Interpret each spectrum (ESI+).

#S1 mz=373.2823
120.081(100) [C8H10N+]
86.097(98) [C5H12N+]
166.087(76) [C9H12NO2+]
147.113(56) [C6H15N2O2+]
84.081(53) [C5H10N+]
130.086(39) [C6H12NO2+]
199.181(36) [C11H23N2O+]
129.102(31) [C6H13N2O+]
70.066(26) [C4H8N+]
373.281(25) [precursor]
147.077(16) [C5H11N2O3+]
116.071(14) [C5H10NO2+]
72.081(13) [C4H10N+]
260.197(13) [C12H26N3O3+]
162.055(10) [C9H8NO2+]
110.071(9) [C5H8N3+]
130.050(9) [C5H8NO3+]
114.066(7) [C4H8N3O+]
227.175(7) [C12H23N2O2+]
128.071(7) [C6H10NO2+]
167.091(7)
86.060(6) [C4H8NO+]
-> isoleucylisoleucyllysine, CCC(C)C(N)C(=O)NC(C(=O)NC(CCCCN)C(=O)O)C(C)CC or a close isomer (C18H36N4O4, [M+H]+). Likely class: Polypeptides. Confidence 0.90. tR 33 s.

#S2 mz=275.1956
86.097(100) [C5H12N+]
275.196(82) [precursor]
157.134(79) [C8H17N2O+]
84.081(66) [C5H10N+]
130.086(47) [C6H12NO2+]
173.129(21) [C8H17N2O2+]
185.129(21) [C9H17N2O2+ loss of C4H10O2]
138.055(20) [C7H8NO2+]
72.081(14) [C4H10N+]
70.065(12) [C4H8N+]
187.144(12) [C9H19N2O2+ loss of C4H8O2]
257.186(12) [C13H25N2O3+ loss of H2O]
158.118(11) [C8H16NO2+]
205.155(11) [C9H21N2O3+ loss of C4H6O]
124.112(10) [C8H14N+]
158.137(10)
142.123(10) [C8H16NO+]
116.071(8) [C5H10NO2+]
87.100(8)
128.071(7) [C6H10NO2+]
229.155(7) [C11H21N2O3+ loss of C2H6O]
152.071(6)
-> C13H27N2O4+; most likely C13H26N2O4 as [M+H]+. No structure assigned. Likely class: Carboxylic acids and derivatives. Confidence 0.91. tR 34 s.
Possible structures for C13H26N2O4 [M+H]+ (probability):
  CCCC(=O)NC(CCCCNCC(C)O)C(=O)O (in silico) (13%)
  not listed (87%)

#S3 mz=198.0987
167.057(100) [C6H7N4O2+ loss of CH5N]
166.073(99) [C6H8N5O+ loss of CH4O]
198.099(45) [precursor]
184.083(32) [C6H10N5O2+ loss of CH2]
149.046(21) [C6H5N4O+ loss of CH7NO]
181.072(14) [C7H9N4O2+ loss of NH3]
84.081(7) [C5H10N+]
81.034(7)
142.061(7) [C5H8N3O2+ loss of C2H4N2]
152.082(6)
180.065(6)
97.076(6) [C5H9N2+]
128.046(5) [C4H6N3O2+ loss of C3H6N2]
138.091(5)
114.066(5) [C4H8N3O+ loss of C3H4N2O]
100.076(5) [C5H10NO+ loss of C2H2N4O]
152.071(4)
153.041(4)
128.107(3)
156.102(3)
180.100(3)
120.081(3)
-> C7H12N5O2+; most likely C7H11N5O2 as [M+H]+. No structure assigned. Confidence 0.91. tR 35 s.

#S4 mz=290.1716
86.097(100) [C5H12N+]
173.129(88) [C8H17N2O2+]
143.118(84) [C7H15N2O+]
84.081(46) [C5H10N+]
187.144(39) [C9H19N2O2+]
128.071(21) [C6H10NO2+]
120.066(17) [C4H10NO3+]
109.076(16) [C6H9N2+]
201.123(15) [C9H17N2O3+ loss of C3H7NO2]
171.113(15) [C8H15N2O2+]
74.060(14) [C3H8NO+]
130.086(13) [C6H12NO2+]
131.081(12) [C5H11N2O2+]
72.081(11) [C4H10N+]
215.139(11) [C10H19N2O3+ loss of C2H5NO2]
70.066(10) [C4H8N+]
272.160(9) [C12H22N3O4+ loss of H2O]
159.077(9) [C6H11N2O3+]
87.055(9) [C3H7N2O+]
60.045(8) [C2H6NO+]
132.102(7) [C6H14NO2+]
101.071(7) [C4H9N2O+]
-> C12H24N3O5+; most likely C12H23N3O5 as [M+H]+. No structure assigned. Confidence 0.96. tR 35 s.
Possible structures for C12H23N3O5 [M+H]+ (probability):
  Gly-Thr-Ile, CCC(C)C(NC(=O)C(NC(=O)CN)C(C)O)C(=O)O (8%)
  Ser-Ala-Ile, CCC(C)C(NC(=O)C(C)NC(=O)C(N)CO)C(=O)O (4%)
  Gly-Ile-Thr, CCC(C)C(NC(=O)CN)C(=O)NC(C(=O)O)C(C)O (4%)
  not listed (84%)

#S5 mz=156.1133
156.113(100) [precursor]
86.097(79) [C5H12N+ loss of C2H2N2O]
72.081(32) [C4H10N+ loss of C3H4N2O]
128.118(22) [C6H14N3+ loss of CO]
110.071(5) [C5H8N3+ loss of C2H6O]
97.065(3) [C6H9O+ loss of CH5N3]
110.060(3)
69.070(2)
111.044(2)
84.081(2)
87.100(1)
114.092(1)
99.044(1)
139.075(1)
138.055(1)
111.081(1)
95.086(1)
95.049(1)
97.029(1)
93.070(1)
109.065(1)
67.055(1)
-> The ion is C7H14N3O+. Confidence 0.95. tR 36 s.

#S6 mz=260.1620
86.097(100) [C5H12N+]
242.150(81) [C11H20N3O3+ loss of H2O]
214.144(80)
197.129(68) [C10H17N2O2+ loss of CH5NO2]
132.102(45) [C6H14NO2+]
143.118(40) [C7H15N2O+]
243.134(39) [C11H19N2O4+ loss of NH3]
84.045(38) [C4H6NO+]
83.061(35) [C4H7N2+]
84.081(27) [C5H10N+]
96.044(25) [C5H6NO+]
129.066(19) [C5H9N2O2+]
168.138(16) [C10H18NO+ loss of CH4N2O3]
101.071(15) [C4H9N2O+]
196.144(14) [C10H18N3O+ loss of CH2O2 + H2O]
123.044(11) [C7H7O2+]
165.055(10)
157.134(8) [C8H17N2O+]
70.065(8) [C4H8N+]
130.086(8) [C6H12NO2+]
129.102(7) [C6H13N2O+]
171.113(7) [C8H15N2O2+ loss of C3H7NO2]
-> C11H22N3O4+; most likely C11H21N3O4 as [M+H]+. No structure assigned. Likely class: Carboxylic acids and derivatives. Confidence 0.95. tR 37 s.
Possible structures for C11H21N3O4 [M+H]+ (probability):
  Gln-Ile, CCC(C)C(NC(=O)C(N)CCC(N)=O)C(=O)O (10%)
  Gln-Leu, CC(C)CC(NC(=O)C(N)CCC(N)=O)C(=O)O (6%)
  not listed (84%)

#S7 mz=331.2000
86.097(100) [C5H12N+]
72.081(42) [C4H10N+]
84.081(39) [C5H10N+]
185.165(34) [C10H21N2O+]
90.055(33) [C3H8NO2+]
331.199(29) [precursor]
197.129(21) [C10H17N2O2+]
129.102(17) [C6H13N2O+]
186.124(16) [C8H16N3O2+]
116.071(16) [C5H10NO2+]
215.139(15) [C10H19N2O3+]
70.066(14) [C4H8N+]
114.066(14) [C4H8N3O+]
127.087(13) [C6H11N2O+]
313.187(13) [C14H25N4O4+ loss of H2O]
196.145(12) [C10H18N3O+]
213.160(11) [C11H21N2O2+]
157.134(11) [C8H17N2O+]
130.086(9) [C6H12NO2+]
84.045(8) [C4H6NO+]
242.150(8) [C11H20N3O3+ loss of C3H7NO2]
243.136(7)
-> C14H27N4O5+; most likely C14H26N4O5 as [M+H]+. No structure assigned. Confidence 0.94. tR 40 s.

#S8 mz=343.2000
173.092(100) [C7H13N2O3+]
116.071(95) [C5H10NO2+]
70.066(62) [C4H8N+]
86.097(58) [C5H12N+]
84.081(37) [C5H10N+]
343.195(30) [precursor]
72.081(28) [C4H10N+]
183.113(22) [C9H15N2O2+]
228.135(22) [C10H18N3O3+]
143.118(19) [C7H15N2O+]
155.082(19) [C7H11N2O2+]
200.140(17) [C9H18N3O2+]
110.071(16) [C5H8N3+]
127.087(16) [C6H11N2O+]
211.108(11) [C10H15N2O3+]
129.102(10) [C6H13N2O+]
130.086(10) [C6H12NO2+]
182.129(10) [C9H16N3O+]
114.066(7) [C4H8N3O+]
181.097(7) [C9H13N2O2+]
325.184(6)
196.061(6) [C9H10NO4+]
-> C15H27N4O5+; most likely C15H26N4O5 as [M+H]+. No structure assigned. Confidence 0.95. tR 40 s.

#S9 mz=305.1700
84.081(100) [C5H10N+]
159.113(68) [C7H15N2O2+]
86.097(58) [C5H12N+]
100.076(45) [C5H10NO+]
130.086(44) [C6H12NO2+]
72.081(31) [C4H10N+]
146.081(30) [C6H12NO3+]
125.071(21) [C6H9N2O+]
187.144(21) [C9H19N2O2+]
70.066(19) [C4H8N+]
259.165(16) [C12H23N2O4+ loss of CH2O2]
116.071(15) [C5H10NO2+]
98.097(15) [C6H12N+]
187.108(14) [C8H15N2O3+]
128.071(14) [C6H10NO2+]
132.102(14) [C6H14NO2+]
142.087(13) [C7H12NO2+]
157.134(13) [C8H17N2O+]
74.060(11) [C3H8NO+]
133.061(10) [C4H9N2O3+]
215.139(10) [C10H19N2O3+ loss of C3H6O3]
180.102(9) [C10H14NO2+]
-> C13H25N2O6+; most likely C13H24N2O6 as [M+H]+. No structure assigned. Confidence 0.73. tR 41 s.
Possible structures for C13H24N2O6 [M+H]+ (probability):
  O=C(O)C(CCO)N1CCCN(C(CCO)C(=O)O)CC1 (29%)
  O=C(O)CN1CCCN(CC(=O)O)CCOCCOCC1 (6%)
  not listed (65%)

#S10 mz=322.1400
262.119(100) [C13H16N3O3+ loss of C2H4O2]
84.081(46) [C5H10N+]
322.138(41) [precursor]
244.108(31) [C13H14N3O2+ loss of C2H6O3]
304.129(31) [C15H18N3O4+ loss of H2O]
130.086(29) [C6H12NO2+]
70.065(22) [C4H8N+]
232.108(20) [C12H14N3O2+ loss of C3H6O3]
286.118(18) [C15H16N3O3+ loss of 2 H2O]
86.097(17) [C5H12N+]
206.093(15) [C10H12N3O2+]
72.081(13) [C4H10N+]
258.124(11) [C14H16N3O2+ loss of CH2O2 + H2O]
120.081(11) [C8H10N+]
110.071(10) [C5H8N3+]
276.135(9) [C14H18N3O3+ loss of CH2O2]
116.071(9) [C5H10NO2+]
114.066(8) [C4H8N3O+]
216.114(8) [C12H14N3O+]
140.082(7) [C6H10N3O+]
81.034(7) [C5H5O+]
109.076(6) [C6H9N2+]
-> C15H20N3O5+; most likely C15H19N3O5 as [M+H]+. No structure assigned. Confidence 0.91. tR 41 s.

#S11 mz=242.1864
225.160(100) [C12H21N2O2+ loss of NH3]
242.186(64) [precursor]
129.102(62) [C6H13N2O+]
86.097(50) [C5H12N+]
84.081(39) [C5H10N+]
98.097(37) [C6H12N+]
141.102(24) [C7H13N2O+]
197.165(20) [C11H21N2O+ loss of CH3NO]
84.045(18) [C4H6NO+]
197.128(17) [C10H17N2O2+ loss of C2H7N]
70.065(16) [C4H8N+]
196.145(16) [C10H18N3O+ loss of C2H6O]
132.102(15) [C6H14NO2+]
196.109(13)
72.081(12) [C4H10N+]
126.066(11) [C5H8N3O+]
224.089(11)
71.050(11) [C4H7O+]
224.139(10)
111.044(10) [C6H7O2+]
142.097(9) [C6H12N3O+]
112.076(8) [C6H10NO+]
-> C12H24N3O2+; most likely C12H23N3O2 as [M+H]+. No structure assigned. Confidence 0.84. tR 45 s.

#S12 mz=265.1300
219.125(100) [C11H15N4O+ loss of CH2O2]
265.129(76) [precursor]
206.093(36) [C10H12N3O2+ loss of C2H5NO]
184.095(29) [C7H12N4O2+•]
220.109(27) [C11H14N3O2+ loss of CH3NO]
84.081(19) [C5H10N+]
162.103(18) [C9H12N3+]
152.071(17) [C8H10NO2+]
86.097(17) [C5H12N+]
70.065(14) [C4H8N+]
114.066(13) [C4H8N3O+]
247.118(11) [C12H15N4O2+ loss of H2O]
72.081(11) [C4H10N+]
136.076(11) [C8H10NO+]
120.081(10) [C8H10N+]
160.087(9) [C9H10N3+]
122.071(9) [C6H8N3+]
132.081(8) [C9H10N+]
168.077(7) [C7H10N3O2+ loss of C5H7NO]
81.034(7) [C5H5O+]
116.071(7) [C5H10NO2+]
129.102(6) [C6H13N2O+]
-> Best ion formula, uncertain: C12H17N4O3+. Likely class: Carboxylic acids and derivatives. Confidence 0.83. tR 47 s.

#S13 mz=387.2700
387.272(100) [precursor]
70.065(58) [C4H8N+]
211.156(33) [C10H19N4O+]
274.187(24) [C11H24N5O3+]
84.081(20) [C5H10N+]
169.134(16) [C9H17N2O+]
112.087(16) [C5H10N3+]
86.097(16) [C5H12N+]
72.081(15) [C4H10N+]
157.109(14) [C6H13N4O+]
114.066(12) [C4H8N3O+]
60.056(12)
116.071(11) [C5H10NO2+]
257.160(10) [C11H21N4O3+]
370.246(9) [C17H32N5O4+ loss of NH3]
140.082(8) [C6H10N3O+]
228.182(7) [C10H22N5O+]
197.128(7) [C10H17N2O2+]
175.119(7) [C6H15N4O2+]
130.086(6) [C6H12NO2+]
256.176(6) [C11H22N5O2+]
128.071(6) [C6H10NO2+]
-> C17H35N6O4+; most likely C17H34N6O4 as [M+H]+. No structure assigned. Likely class: Polypeptides. Confidence 0.96. tR 48 s.

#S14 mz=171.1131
72.081(100) [C4H10N+ loss of C4H5NO2]
171.113(49) [precursor]
98.097(38) [C6H12N+ loss of C2H3NO2]
126.091(37) [C7H12NO+ loss of CH3NO]
143.118(28) [C7H15N2O+ loss of CO]
124.076(24) [C7H10NO+ loss of CH5NO]
110.060(18) [C6H8NO+ loss of C2H7NO]
152.071(15)
100.076(14) [C5H10NO+ loss of C3H5NO]
55.055(12) [C4H7+]
154.086(11) [C8H12NO2+ loss of NH3]
125.060(10) [C7H9O2+ loss of CH6N2]
111.044(9) [C6H7O2+ loss of C2H8N2]
72.045(9) [C3H6NO+ loss of C5H9NO]
86.097(8) [C5H12N+ loss of C3H3NO2]
97.065(7) [C6H9O+ loss of C2H6N2O]
89.071(7) [C3H9N2O+ loss of C5H6O]
83.086(6) [C6H11+ loss of C2H4N2O2]
69.070(6) [C5H9+]
125.096(6)
127.105(6)
107.086(6)
-> The ion is C8H15N2O2+. Confidence 1.00. tR 55 s.

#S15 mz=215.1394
144.102(100) [C7H14NO2+ loss of C3H5NO]
121.065(70) [C8H9O+ loss of C2H10N2O2]
70.065(42) [C4H8N+]
86.097(23) [C5H12N+]
215.140(20) [precursor]
96.044(18) [C5H6NO+]
169.134(18) [C9H17N2O+ loss of CH2O2]
170.154(15)
72.081(15) [C4H10N+]
197.092(12)
84.081(10) [C5H10N+]
153.102(10) [C8H13N2O+ loss of C2H6O2]
197.128(9) [C10H17N2O2+ loss of H2O]
142.050(9) [C6H8NO3+ loss of C4H11N]
129.102(9) [C6H13N2O+ loss of C4H6O2]
116.071(9) [C5H10NO2+ loss of C5H9NO]
115.050(8) [C4H7N2O2+]
141.102(8) [C7H13N2O+ loss of C3H6O2]
156.138(8) [C9H18NO+ loss of CHNO2]
169.097(7) [C8H13N2O2+ loss of C2H6O]
88.039(7) [C3H6NO2+]
198.112(6) [C10H16NO3+ loss of NH3]
-> The ion is C10H19N2O3+. Confidence 1.00. tR 57 s.

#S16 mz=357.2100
86.097(100) [C5H12N+]
129.102(63) [C6H13N2O+]
84.081(49) [C5H10N+]
116.071(44) [C5H10NO2+]
70.065(44) [C4H8N+]
173.092(18) [C7H13N2O3+]
242.150(17) [C11H20N3O3+]
130.086(13) [C6H12NO2+]
72.081(13) [C4H10N+]
131.118(13) [C6H15N2O+]
209.092(11) [C10H13N2O3+]
242.186(10) [C12H24N3O2+]
114.066(10) [C4H8N3O+]
197.128(9) [C10H17N2O2+]
225.123(9) [C11H17N2O3+]
132.102(8) [C6H14NO2+]
181.098(8) [C9H13N2O2+]
226.119(8) [C10H16N3O3+]
110.071(8) [C5H8N3+]
84.045(8) [C4H6NO+]
244.129(8) [C10H18N3O4+]
187.108(6) [C8H15N2O3+]
-> C16H29N4O5+; most likely C16H28N4O5 as [M+H]+. No structure assigned. Likely class: Carboxylic acids and derivatives. Confidence 0.98. tR 57 s.

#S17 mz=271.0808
165.055(100) [C9H9O3+]
225.076(59) [C11H13O5+ loss of CH2O2]
235.060(57) [C12H11O5+ loss of 2 H2O]
183.065(51) [C9H11O4+ loss of C3H4O3]
207.065(47) [C11H11O4+ loss of CH2O2 + H2O]
179.070(44) [C10H11O3+ loss of C2H4O4]
253.071(43) [C12H13O6+ loss of H2O]
193.050(41) [C10H9O4+ loss of C2H6O3]
151.039(39) [C8H7O3+]
127.039(32) [C6H7O3+]
101.023(25) [C4H5O3+]
211.144(25)
153.055(24) [C8H9O3+]
123.044(20) [C7H7O2+]
169.050(18) [C8H9O4+]
84.081(17)
211.060(16) [C10H11O5+ loss of C2H4O2]
137.060(15) [C8H9O2+]
226.155(14)
181.050(14) [C9H9O4+ loss of C3H6O3]
271.083(13) [precursor]
70.065(13)
-> C12H15O7+ fits the precursor and fragments; [M+H]+ of C12H14O7. Structure not assigned. tR 59 s.

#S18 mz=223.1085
120.081(100) [C8H10N+ phenylalanine immonium]
166.086(58) [C9H12NO2+ loss of C2H3NO]
177.102(20) [C10H13N2O+ loss of CH2O2]
223.111(5)
86.097(5)
84.081(5)
72.081(4)
163.087(4)
150.091(3)
121.084(3)
70.065(3)
149.060(3) [C9H9O2+ loss of C2H6N2O]
206.116(3)
134.060(2)
129.102(2)
176.070(2)
131.049(2) [C9H7O+ loss of C2H8N2O2]
178.086(2)
204.138(2)
167.091(2)
87.044(2)
114.066(2)
-> Glycyl-L-phenylalanine, C11H14N2O3, [M+H]+, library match (level 2). SMILES NCC(=O)NC(Cc1ccccc1)C(=O)O. Class: Carboxylic acids and derivatives. tR 60 s.

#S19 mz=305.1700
100.076(100) [C5H10NO+]
146.081(70) [C6H12NO3+]
259.165(28) [C12H23N2O4+ loss of CH2O2]
86.097(28) [C5H12N+]
84.081(24) [C5H10N+]
129.102(23) [C6H13N2O+]
116.071(21) [C5H10NO2+]
145.097(19) [C6H13N2O2+]
72.081(18) [C4H10N+]
132.102(16) [C6H14NO2+]
173.092(15) [C7H13N2O3+]
70.065(13) [C4H8N+]
245.128(10)
74.060(9) [C3H8NO+]
159.113(9) [C7H15N2O2+]
150.058(8)
130.086(8) [C6H12NO2+]
128.071(8) [C6H10NO2+]
96.081(8) [C6H10N+]
282.028(7)
113.071(6) [C5H9N2O+]
120.081(6) [C8H10N+]
-> C13H25N2O6+; most likely C13H24N2O6 as [M+H]+. No structure assigned. Likely class: Carboxylic acids and derivatives. Confidence 0.96. tR 61 s.
Possible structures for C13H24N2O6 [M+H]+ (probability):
  CCC(C)C(NC(=O)C(NC(C)C(=O)O)C(C)O)C(=O)O (in silico) (5%)
  CCC(C)C(NC(=O)C(C)NC(C(=O)O)C(C)O)C(=O)O (in silico) (5%)
  not listed (90%)

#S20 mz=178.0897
104.053(100) [C4H10NS+ loss of C3H6O2]
56.050(56) [C3H6N+]
161.063(26) [C7H13O2S+ loss of NH3]
119.049(24)
61.011(20) [C2H5S+]
178.088(15) [precursor]
58.066(11)
130.086(8) [C6H12NO2+ loss of CH4S]
102.055(7) [C4H8NO2+ loss of C3H8S]
91.054(7)
87.026(6) [C4H7S+ loss of C3H9NO2]
120.081(4)
84.081(4)
118.046(4)
70.066(4)
132.081(3)
142.095(2)
74.060(2)
97.065(2)
99.081(2)
81.070(2)
129.102(2)
-> C7H15NO2S, [M+H]+: Methionine ethyl ester or an isomer (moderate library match). CCOC(=O)C(N)CCSC. Compound class: Organic acids and derivatives / Carboxylic acids and derivatives. tR 61 s.

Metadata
Species: Homo sapiens
MS platform: Q Exactive
Study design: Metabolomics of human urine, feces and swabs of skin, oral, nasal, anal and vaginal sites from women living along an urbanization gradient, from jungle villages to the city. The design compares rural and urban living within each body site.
Clinical group: healthy
Method: C18 positive ESI, Q Exactive
Extract: ethanol-water (9:1)
Material: feces
Dataset: Amerindians UrbanizationGradient
Accession: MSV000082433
